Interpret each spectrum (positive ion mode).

Spectrum(title="F1", pepmass=249.1111, precursor_charge="1+", mz=np.array([91.054, 103.056, 105.070, 107.045, 133.064, 135.043, 137.058, 141.065, 142.077, 145.066, 147.041, 149.022, 149.055, 161.059, 162.062, 170.071, 173.061, 179.069, 185.095, 187.072, 203.106, 213.089, 231.097]), y=np.array([5.16, 4.88, 6.86, 6.24, 18.77, 100.00, 7.26, 5.84, 6.41, 7.03, 7.89, 9.87, 4.93, 98.29, 12.60, 5.62, 4.43, 79.25, 5.11, 7.77, 7.37, 5.62, 4.37]), ann=["C7H7+ loss of C7H10O4", "", "C8H9+ loss of C6H8O4", "", "C9H9O+ loss of C5H8O3", "C8H7O2+ loss of C6H10O2", "C8H9O2+ loss of C6H8O2", "", "", "", "", "C8H5O3+ loss of C6H12O", "", "C10H9O2+ loss of C4H8O2", "", "", "", "C10H11O3+ loss of C4H6O", "C13H13O+ loss of CH2O2 + H2O", "C12H11O2+ loss of C2H6O2", "C13H15O2+ loss of CH2O2", "C14H13O2+ loss of 2 H2O", ""])
Call: Ion C14H17O4+, likely [M+H]+ of C14H16O4; structure open. (p = 0.70). It comes off at 4.2 min.

Spectrum(title="F2", pepmass=205.0958, precursor_charge="1+", mz=np.array([91.053, 105.069, 115.053, 116.058, 117.057, 118.064, 119.067, 130.063, 131.068, 132.080, 133.081, 142.063, 143.071, 144.078, 145.087, 146.058, 147.062, 155.055, 158.081, 159.089, 160.077, 170.058, 188.070]), y=np.array([8.37, 2.30, 24.05, 3.88, 10.84, 100.00, 8.12, 14.29, 3.11, 38.35, 3.18, 22.91, 58.98, 44.29, 2.21, 75.63, 12.26, 2.25, 2.62, 13.67, 2.71, 10.65, 5.58]), ann=["C7H7+ loss of C4H6N2O2", "", "C9H7+ loss of C2H6N2O2", "", "", "C8H8N+ (*c1c[nH]c2ccccc12)", "", "C9H8N+ indolylmethyl (quinolinium)", "", "C9H10N+ (*Cc1c[nH]c2ccccc12)", "", "C10H8N+ loss of CH5NO2", "", "C10H10N+ loss of CH3NO2", "", "C9H8NO+ loss of C2H5NO", "", "", "", "C10H11N2+ tryptophan immonium", "", "C11H8NO+ loss of H2O + NH3", "C11H10NO2+ loss of NH3"])
Call: Putatively Tryptophan (C11H12N2O2, [M+H]+): NC(Cc1c[nH]c2ccccc12)C(=O)O. It comes off at 0.9 min.

Spectrum(title="F3", pepmass=227.1127, precursor_charge="1+", mz=np.array([70.065, 83.059, 93.044, 95.060, 110.071, 112.049, 114.065, 116.069, 122.070, 156.076]), y=np.array([30.98, 3.65, 4.63, 3.83, 64.79, 3.78, 60.69, 100.00, 7.35, 14.83]), ann=["C4H8N+ loss of C5H7N3O3", "", "C5H5N2+ loss of C4H10N2O3", "", "C5H8N3+ loss of C4H7NO3", "", "C4H8N3O+ loss of C5H7NO2", "C5H10NO2+ loss of C4H5N3O", "C6H8N3+ loss of C3H7NO3", "C6H10N3O2+ loss of C3H5NO"])
Call: Ion C9H15N4O3+, likely [M+H]+ of C9H14N4O3; structure open. (p = 0.93). It comes off at 0.3 min.

Spectrum(title="F4", pepmass=443.1156, precursor_charge="1+", mz=np.array([149.020, 155.031, 185.041, 311.074, 317.083, 318.088, 443.115]), y=np.array([13.73, 2.08, 9.71, 3.90, 100.00, 16.48, 87.79]), ann=["C6H6NaO3+", "", "C6H10NaO5+", "", "", "", "C17H24NaO12+ (precursor)"])
Call: [M+Na]+ of C17H24O12; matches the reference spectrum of Cc1occc(=O)c1OC1OC(COC2OCC(O)(CO)C2O)C(O)C(O)C1O. Regioisomers cannot be ruled out by MS2. It comes off at 0.6 min.

Spectrum(title="F5", pepmass=419.1344, precursor_charge="1+", mz=np.array([107.048, 108.053, 137.022, 147.039, 149.057, 153.053, 239.070, 257.080, 258.081, 259.096, 260.099]), y=np.array([100.00, 9.69, 16.15, 6.87, 3.59, 36.50, 5.23, 60.69, 8.01, 24.79, 5.73]), ann=["C7H7O+", "", "C7H5O3+", "", "", "C8H9O3+", "C15H11O3+ loss of C6H12O6", "C15H13O4+ loss of C6H10O5", "", "C15H15O4+ loss of C6H8O5", ""])
Call: Ion C21H23O9+, likely [M+H]+ of C21H22O9; structure open. (p = 1.00). It comes off at 4.2 min.

Spectrum(title="F6", pepmass=257.0796, precursor_charge="1+", mz=np.array([81.034, 91.053, 117.032, 119.048, 123.043, 137.022, 138.025, 147.043, 148.046, 163.037, 165.069, 211.074, 239.069, 257.080]), y=np.array([2.40, 4.80, 2.08, 14.92, 2.13, 100.00, 6.82, 31.49, 2.56, 2.74, 2.76, 3.80, 3.25, 10.36]), ann=["", "C7H7+ loss of C8H6O4", "", "C8H7O+ loss of C7H6O3", "", "C7H5O3+ loss of C8H8O", "", "C9H7O2+ loss of C6H6O2", "", "", "", "", "", "C15H13O4+ (precursor)"])
Call: The ion is C15H13O4+. Likely class: Linear 1,3-diarylpropanoids. (p = 1.00). It comes off at 3.7 min.

Spectrum(title="F7", pepmass=727.2245, precursor_charge="1+", mz=np.array([97.028, 137.022, 145.027, 149.022, 167.033, 168.036, 177.053, 178.057, 189.090, 199.074, 207.063, 217.084, 227.069, 245.080, 246.083, 257.079, 258.084, 273.075, 291.085, 292.088, 309.096]), y=np.array([22.92, 2.32, 6.53, 4.73, 37.52, 3.88, 100.00, 10.93, 5.41, 2.41, 2.53, 8.28, 4.76, 25.73, 4.26, 20.68, 3.85, 6.37, 51.22, 8.26, 8.87]), ann=["C5H5O2+", "", "C9H5O2+", "C8H5O3+", "C8H7O4+", "", "C10H9O3+", "", "C12H13O2+", "", "", "C13H13O3+", "C14H11O3+", "C14H13O4+", "", "C15H13O4+", "", "C15H13O5+", "C15H15O6+", "", "C15H17O7+"])
Call: The ion is C36H39O16+. Likely class: Flavonoids. (p = 0.92). It comes off at 4.4 min.

Spectrum(title="F8", pepmass=287.0902, precursor_charge="1+", mz=np.array([107.050, 121.027, 122.033, 129.066, 133.027, 134.033, 137.022, 139.043, 147.039, 150.029, 151.039, 153.017, 163.035, 170.071, 178.024, 193.047, 199.076, 213.052, 227.064, 241.086, 242.055, 243.061, 245.079, 257.041, 270.051, 271.055, 285.072, 287.088]), y=np.array([8.01, 100.00, 4.17, 4.08, 8.98, 3.76, 8.01, 6.27, 9.58, 9.76, 9.12, 8.25, 5.91, 4.44, 7.19, 23.63, 4.63, 7.79, 6.69, 4.21, 11.82, 4.99, 6.32, 3.94, 29.86, 6.87, 15.99, 9.76]), ann=["", "C7H5O2+ loss of C9H10O3", "", "", "C8H5O2+ loss of C8H10O3", "", "", "", "", "", "C8H7O3+ loss of C8H8O2", "", "", "", "", "C10H9O4+ loss of C6H6O", "", "C13H9O3+ loss of C3H6O2", "", "C15H13O3+ loss of CH2O2", "", "", "C14H13O4+ loss of C2H2O", "", "", "", "", "C16H15O5+ (precursor)"])
Call: Tentative: licochalcone B (C16H14O5, [M+H]+), COc1c(C=CC(=O)c2ccc(O)cc2)ccc(O)c1O, or a close isomer. It comes off at 4.4 min.

Spectrum(title="F9", pepmass=273.0753, precursor_charge="1+", mz=np.array([121.027, 137.022, 138.024, 147.043, 153.018, 271.061]), y=np.array([75.10, 100.00, 5.47, 12.71, 27.88, 8.68]), ann=["C7H5O2+ loss of C8H8O3", "C7H5O3+ loss of C8H8O2", "", "C9H7O2+ loss of C6H6O3", "C7H5O4+ loss of C8H8O", ""])
Call: Ion C15H13O5+, likely [M+H]+ of C15H12O5; structure open. (p = 0.95). It comes off at 4.6 min.
Possible structures for C15H12O5 [M+H]+ (probability): Garbanzol, O=C1c2ccc(O)cc2OC(c2ccc(O)cc2)C1O (18%); not listed (82%)

Spectrum(title="F10", pepmass=637.1770, precursor_charge="1+", mz=np.array([97.027, 105.019, 137.022, 147.043, 201.038, 257.080, 258.083, 342.133]), y=np.array([5.50, 2.12, 8.37, 2.43, 10.99, 100.00, 18.05, 3.38]), ann=["C5H5O2+", "", "C7H5O3+", "C9H7O2+", "C8H9O6+", "C15H13O4+", "", ""])
Call: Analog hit: Liquiritin apioside | O=C1CC(c2ccc(OC3OC(CO)C(O)C(O)C3OC3OCC(O)(CO)C3O)cc2)Oc2cc(O)ccc21 | [M+H]+ | delta +86.0004 | +C3H2O3. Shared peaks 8, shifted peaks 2. That gives C29H32O16 ([M+H]+). The formula is firmer than the structure. It comes off at 3.9 min.

Spectrum(title="F11", pepmass=257.0797, precursor_charge="1+", mz=np.array([81.033, 91.055, 119.048, 123.042, 137.022, 138.026, 147.043, 148.047, 163.038, 165.067, 197.059, 211.074, 239.070, 257.080]), y=np.array([2.58, 2.01, 14.20, 2.14, 100.00, 5.74, 26.71, 2.79, 3.77, 2.66, 2.24, 4.51, 3.26, 9.53]), ann=["", "", "C8H7O+ loss of C7H6O3", "", "C7H5O3+ loss of C8H8O", "", "C9H7O2+ loss of C6H6O2", "", "", "", "", "C14H11O2+ loss of CH2O2", "", "C15H13O4+ (precursor)"])
Call: The ion is C15H13O4+. (p = 1.00). It comes off at 4.2 min.

Spectrum(title="F12", pepmass=205.0958, precursor_charge="1+", mz=np.array([91.054, 103.053, 115.054, 116.056, 117.057, 118.064, 119.067, 130.063, 131.069, 132.079, 133.081, 142.064, 143.071, 144.079, 145.083, 146.059, 147.062, 155.060, 159.090, 160.075, 170.059, 188.069]), y=np.array([6.70, 2.05, 17.75, 3.39, 11.63, 95.02, 7.79, 19.85, 2.13, 34.35, 2.67, 27.17, 49.27, 49.49, 4.71, 100.00, 7.25, 2.34, 16.46, 2.25, 20.86, 18.07]), ann=["C7H7+ loss of C4H6N2O2", "", "C9H7+ loss of C2H6N2O2", "", "", "C8H8N+ (*c1c[nH]c2ccccc12)", "", "C9H8N+ indolylmethyl (quinolinium)", "", "C9H10N+ (*Cc1c[nH]c2ccccc12)", "", "C10H8N+ loss of CH5NO2", "", "C10H10N+ loss of CH3NO2", "", "C9H8NO+ loss of C2H5NO", "", "", "C10H11N2+ tryptophan immonium", "", "C11H8NO+ loss of H2O + NH3", "C11H10NO2+ loss of NH3"])
Call: Level 2: Tryptophan | C11H12N2O2 | [M+H]+ | NC(Cc1c[nH]c2ccccc12)C(=O)O. It comes off at 0.9 min.

Spectrum(title="F13", pepmass=180.1006, precursor_charge="1+", mz=np.array([69.032, 82.065, 96.048, 105.068, 107.084, 110.061, 110.094, 111.067, 112.075, 117.061, 118.066, 119.071, 120.079, 124.074, 134.094, 138.090, 144.079, 147.065, 152.104, 162.090, 163.093, 180.099]), y=np.array([6.35, 6.56, 6.20, 4.18, 4.18, 4.08, 10.22, 5.93, 20.75, 4.18, 9.69, 9.37, 37.70, 13.23, 21.55, 22.07, 12.12, 8.42, 5.61, 100.00, 8.31, 8.89]), ann=["C4H5O+ loss of C6H9NO", "C5H8N+ loss of C5H6O2", "", "C8H9+ loss of C2H5NO2", "C8H11+ loss of C2H3NO2", "", "C7H12N+ loss of C3H2O2", "", "C6H10NO+ loss of C4H4O", "", "", "", "C8H10N+ loss of C2H4O2", "C7H10NO+ loss of C3H4O", "C9H12N+ loss of CH2O2", "C8H12NO+ loss of C2H2O", "C10H10N+ loss of 2 H2O", "", "", "C10H12NO+ loss of H2O", "", "C10H14NO2+ (precursor)"])
Call: Ion C10H14NO2+, likely [M+H]+ of C10H13NO2; structure open. (p = 0.95). It comes off at 3.1 min.

Spectrum(title="F14", pepmass=257.0795, precursor_charge="1+", mz=np.array([81.031, 91.050, 119.048, 123.046, 137.021, 137.057, 138.026, 147.043, 148.045, 163.040, 165.066, 199.073, 242.056, 257.079]), y=np.array([5.32, 2.26, 13.59, 2.21, 100.00, 2.40, 7.75, 25.12, 3.74, 2.38, 4.10, 2.35, 3.23, 8.18]), ann=["C5H5O+ loss of C10H8O3", "", "C8H7O+ loss of C7H6O3", "", "C7H5O3+ loss of C8H8O", "", "", "C9H7O2+ loss of C6H6O2", "", "", "", "", "", "C15H13O4+ (precursor)"])
Call: [M+H]+ of isoliquiritigenin (C15H12O4); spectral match. O=C(C=Cc1ccc(O)cc1)c1ccc(O)cc1O Could also be Liquiritigenin (O=C1CC(c2ccc(O)cc2)Oc2cc(O)ccc21). It comes off at 3.1 min.

Spectrum(title="F15", pepmass=565.1551, precursor_charge="1+", mz=np.array([295.059, 307.059, 325.070, 337.070, 349.070, 355.081, 361.069, 363.085, 379.080, 380.084, 391.080, 392.084, 397.091, 403.081, 409.091, 410.095, 421.092, 427.102, 433.092, 439.101, 445.097, 457.105, 475.104, 481.112, 493.112, 499.124, 511.123, 529.134]), y=np.array([26.98, 21.66, 59.18, 48.88, 38.31, 26.66, 17.61, 16.02, 100.00, 21.61, 69.92, 16.02, 23.05, 16.99, 96.39, 25.17, 17.72, 60.50, 24.69, 14.88, 18.54, 15.33, 18.82, 23.67, 23.34, 17.93, 38.18, 22.84]), ann=["C17H11O5+", "C18H11O5+", "C18H13O6+", "C19H13O6+", "", "", "", "", "", "", "", "", "", "", "C15H21O13+ loss of C11H8O", "", "", "", "", "", "C18H21O13+ loss of C8H8O", "", "C19H23O14+ loss of C7H6", "C25H21O10+ loss of CH8O4", "C26H21O10+ loss of H8O4", "C25H23O11+ loss of CH6O3", "C26H23O11+ loss of 3 H2O", "C26H25O12+ loss of 2 H2O"])
Call: C26H28O14, seen as [M+H]+. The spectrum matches Isoschaftoside, O=c1cc(-c2ccc(O)cc2)oc2c(C3OC(CO)C(O)C(O)C3O)c(O)c(C3OCC(O)C(O)C3O)c(O)c12 (MSI level 2). It comes off at 3.5 min.

Spectrum(title="F16", pepmass=637.1754, precursor_charge="1+", mz=np.array([115.038, 127.037, 137.022, 138.025, 145.046, 147.042, 159.027, 220.097, 231.049, 257.079, 258.083, 340.152, 385.076, 634.254]), y=np.array([2.10, 6.17, 100.00, 6.98, 3.73, 2.73, 3.24, 4.63, 3.61, 74.66, 11.46, 4.26, 2.11, 2.61]), ann=["", "C6H7O3+", "C7H5O3+", "", "", "", "", "", "", "C15H13O4+", "", "", "", ""])
Call: The ion is C29H33O16+. (p = 1.00). It comes off at 4.0 min.

Spectrum(title="F17", pepmass=257.0796, precursor_charge="1+", mz=np.array([81.033, 91.054, 107.048, 119.048, 121.028, 123.044, 137.022, 138.025, 147.043, 148.049, 163.039, 165.069, 183.079, 211.074, 239.072, 257.081]), y=np.array([2.48, 3.44, 4.34, 16.52, 2.08, 2.98, 100.00, 7.17, 30.15, 2.58, 2.55, 3.17, 2.01, 3.46, 2.64, 10.09]), ann=["C5H5O+ loss of C10H8O3", "C7H7+ loss of C8H6O4", "C7H7O+ loss of C8H6O3", "C8H7O+ loss of C7H6O3", "", "C7H7O2+ loss of C8H6O2", "C7H5O3+ loss of C8H8O", "", "C9H7O2+ loss of C6H6O2", "", "C9H7O3+ loss of C6H6O", "C13H9+ loss of C2H4O4", "C13H11O+ loss of C2H2O3", "C14H11O2+ loss of CH2O2", "", "C15H13O4+ (precursor)"])
Call: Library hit: isoliquiritigenin; C15H12O4; [M+H]+; c1cc(C=CC(=O)c2ccc(O)cc2O)ccc1O. The isomer Liquiritigenin (O=C1CC(c2ccc(O)cc2)Oc2cc(O)ccc21) fits about as well. It comes off at 4.2 min.

Spectrum(title="F18", pepmass=247.0951, precursor_charge="1+", mz=np.array([91.053, 105.069, 115.054, 117.069, 119.082, 128.061, 129.068, 130.074, 135.043, 143.085, 145.065, 145.100, 147.044, 147.079, 155.084, 158.071, 159.079, 161.020, 161.095, 171.079, 172.084, 173.058, 173.094, 174.062, 187.075, 189.090, 203.069, 247.094]), y=np.array([5.59, 10.85, 5.65, 6.25, 6.72, 28.66, 10.08, 8.01, 8.87, 20.53, 9.53, 6.54, 20.59, 43.82, 8.56, 17.99, 6.17, 5.25, 5.91, 45.51, 5.83, 100.00, 9.64, 14.65, 6.09, 36.35, 20.72, 7.20]), ann=["C7H7+ loss of C7H8O4", "C8H9+ loss of C6H6O4", "C9H7+ loss of C5H8O4", "C9H9+ loss of C5H6O4", "", "", "C10H9+ loss of C4H6O4", "", "C8H7O2+ loss of C6H8O2", "C11H11+ loss of C3H4O4", "C10H9O+ loss of C4H6O3", "C11H13+ loss of C3H2O4", "C9H7O2+ loss of C5H8O2", "C10H11O+ loss of C4H4O3", "C12H11+ loss of C2H4O4", "", "C11H11O+ loss of C3H4O3", "", "C11H13O+ loss of C3H2O3", "C12H11O+ loss of C2H4O3", "", "C11H9O2+ loss of C3H6O2", "C12H13O+ loss of C2H2O3", "", "C12H11O2+ loss of C2H4O2", "C12H13O2+ loss of C2H2O2", "C12H11O3+ loss of C2H4O", "C14H15O4+ (precursor)"])
Call: The ion is C14H15O4+. (p = 0.99). It comes off at 4.6 min.

Spectrum(title="F19", pepmass=544.2169, precursor_charge="1+", mz=np.array([84.080, 85.083, 124.072, 126.090, 127.037, 137.021, 144.100, 145.048, 145.104, 147.043, 186.109, 187.057, 252.123, 255.061, 257.080, 258.084, 270.133, 271.137, 288.142, 289.146, 408.203, 424.158, 544.217]), y=np.array([29.37, 1.20, 1.89, 2.49, 1.26, 3.84, 29.59, 1.21, 2.37, 1.00, 1.21, 2.24, 2.48, 0.80, 31.74, 3.95, 9.19, 1.66, 37.70, 5.24, 3.65, 2.63, 100.00]), ann=["C5H10N+", "", "", "C7H12NO+", "", "C7H5O3+", "C7H14NO2+", "", "", "", "", "", "", "", "C15H13O4+", "", "C13H20NO5+", "", "C13H22NO6+", "", "", "C20H26NO9+ loss of C8H8O", "C28H34NO10+ (precursor)"])
Call: Ion C28H34NO10+, likely [M+H]+ of C28H33NO10; structure open. (p = 0.94). It comes off at 3.8 min.

Spectrum(title="F20", pepmass=241.0844, precursor_charge="1+", mz=np.array([103.053, 107.049, 108.051, 119.047, 123.043, 124.045, 131.048, 132.054, 147.043, 148.046, 152.062, 153.073, 157.063, 165.068, 167.084, 171.079, 177.065, 178.072, 181.065, 195.078, 198.066, 199.074, 213.091, 214.091, 223.074, 224.080, 226.060, 241.086]), y=np.array([8.64, 89.45, 7.30, 19.95, 49.88, 7.73, 100.00, 19.29, 96.34, 7.67, 11.92, 10.28, 12.65, 13.93, 12.47, 19.35, 13.50, 5.66, 5.66, 25.42, 25.61, 14.54, 25.98, 6.14, 13.50, 7.24, 39.28, 23.41]), ann=["C8H7+ loss of C7H6O3", "C7H7O+ loss of C8H6O2", "", "C8H7O+ loss of C7H6O2", "C7H7O2+ loss of C8H6O", "", "C9H7O+ loss of C6H6O2", "", "C9H7O2+ loss of C6H6O", "", "", "", "C11H9O+ loss of C4H4O2", "C13H9+ loss of C2H4O3", "C13H11+ loss of C2H2O3", "C12H11O+ loss of C3H2O2", "", "", "", "C14H11O+ loss of CH2O2", "", "C13H11O2+ loss of C2H2O", "C14H13O2+ loss of CO", "", "C15H11O2+ loss of H2O", "", "", "C15H13O3+ (precursor)"])
Call: The ion is C15H13O3+. (p = 1.00). It comes off at 3.3 min.

Spectrum(title="F21", pepmass=287.0894, precursor_charge="1+", mz=np.array([121.027, 133.027, 134.035, 137.021, 151.042, 169.066, 178.024, 186.066, 193.047, 197.057, 198.063, 213.053, 214.060, 225.052, 226.057, 229.081, 241.059, 242.056, 243.058, 253.048, 254.049, 269.043, 270.051, 271.055, 285.075]), y=np.array([15.08, 2.41, 7.97, 12.59, 2.31, 3.61, 2.83, 3.40, 3.48, 7.60, 2.36, 15.83, 14.36, 18.90, 2.34, 2.65, 2.70, 30.47, 6.18, 22.01, 4.05, 7.76, 100.00, 14.87, 59.08]), ann=["", "", "", "C7H5O3+ loss of C9H10O2", "", "", "", "", "", "C13H9O2+ loss of C3H6O3", "", "C13H9O3+ loss of C3H6O2", "", "C14H9O3+ loss of C2H6O2", "", "", "", "", "", "C15H9O4+ loss of CH6O", "", "", "", "", ""])
Call: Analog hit: 3'-Methoxydaidzein | COc1cc(-c2coc3cc(O)ccc3c2=O)ccc1O | [M+H]+ | delta +2.0157 | +H2. (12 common, 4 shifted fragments) That gives C16H14O5 ([M+H]+). The scaffold is a hypothesis. It comes off at 4.5 min.

Spectrum(title="F22", pepmass=455.1154, precursor_charge="1+", mz=np.array([127.037, 149.019, 164.985, 183.000, 185.040, 201.003, 267.084, 269.034, 269.062, 301.077, 311.072, 327.037, 329.083, 330.089, 331.086, 345.050, 351.036, 353.082, 354.087, 369.044, 393.114, 394.117, 395.093, 396.085, 437.104, 455.115]), y=np.array([4.52, 7.35, 1.06, 1.05, 4.68, 0.77, 5.63, 1.08, 1.77, 0.68, 5.14, 0.77, 26.22, 4.27, 0.84, 0.62, 1.06, 2.87, 1.06, 0.88, 7.40, 2.07, 7.65, 0.94, 1.27, 100.00]), ann=["C6H7O3+", "C6H6NaO3+", "", "", "C6H10NaO5+", "", "", "", "", "", "", "", "", "", "", "", "", "", "", "", "C17H22NaO9+ loss of CH2O3", "", "", "", "", "C18H24NaO12+ (precursor)"])
Call: Level 2: Licoagroside B | C18H24O12 | [M+Na]+ | Cc1occc(=O)c1OC1OC(COC(=O)CC(C)(O)CC(=O)O)C(O)C(O)C1O No standard was run, so an isomer is possible. It comes off at 3.0 min.

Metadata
Source given for the study: food metagenome
Mass spectrometer: maXis
Study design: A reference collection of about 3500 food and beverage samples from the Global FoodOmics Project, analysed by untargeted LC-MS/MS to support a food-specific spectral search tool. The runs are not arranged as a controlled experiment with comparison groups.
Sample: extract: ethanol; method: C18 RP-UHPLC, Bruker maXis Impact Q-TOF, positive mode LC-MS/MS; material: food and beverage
Title: Global Foodomics dataset 3500
